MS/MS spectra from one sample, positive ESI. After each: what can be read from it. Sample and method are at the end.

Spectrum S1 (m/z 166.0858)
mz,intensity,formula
77.040,14,
91.055,28,C7H7+
102.047,9,
103.055,100,C8H7+
104.059,13,
118.065,7,C8H8N+
120.080,22,C8H10N+
121.085,4,
-> Tentative: Phenylalanine (C9H11NO2, [M+H]+), NC(Cc1ccccc1)C(=O)O, or a close isomer. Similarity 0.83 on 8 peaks. It comes off at 1.0 min.

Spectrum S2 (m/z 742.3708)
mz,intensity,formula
110.072,27,
156.076,100,C6H10N3O2+
159.075,20,
187.108,20,C8H15N2O3+
211.150,16,
215.135,27,C11H17F2N2+
230.112,31,
231.100,18,
243.110,16,C6H16FN4O5+
244.130,18,
269.160,40,
272.160,47,
316.147,25,
325.188,28,
343.126,16,
384.145,19,
440.246,32,
471.231,17,
474.220,25,
483.219,24,
558.253,65,C28H34F2N5O5+
742.373,98,precursor
-> Ion C37H50F2N7O7+; neutral C37H49F2N7O7, RDBE 16; structure open. It comes off at 3.0 min.

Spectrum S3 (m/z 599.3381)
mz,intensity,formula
86.098,10,
120.083,7,
129.102,6,C6H13N2O+
136.077,6,
141.103,35,C7H13N2O+
157.135,7,C8H17N2O+
169.097,100,C8H13N2O2+
170.099,10,
171.111,5,
185.129,10,C9H17N2O2+
201.122,30,
203.138,26,
229.116,18,C8H15N5O3+•
254.185,8,
282.179,32,
283.184,8,
326.171,29,C15H24N3O5+
327.175,6,
371.228,35,
372.232,11,
397.208,23,C18H29N4O6+
398.207,7,
-> C27H47N6O9+; most likely C27H46N6O9 as [M+H]+. No structure assigned. Class: Polypeptides. Confidence 0.97. It comes off at 3.5 min.

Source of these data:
Organism: Mus musculus
MS platform: maXis 4G
Study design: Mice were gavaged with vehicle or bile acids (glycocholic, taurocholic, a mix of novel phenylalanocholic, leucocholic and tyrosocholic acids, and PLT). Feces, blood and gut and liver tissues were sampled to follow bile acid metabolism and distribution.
Preparation in this study: Samples extracted with methanol-water (7:3) with sulfadimethoxine internal standard; reverse phase C18 LC-MS on a maXis qTOF, positive electrospray.
Extract: methanol-water (7:3)
Treatment: glycocholic acid gavage
Material: jejunum
Title: Bile acids gavage experiment
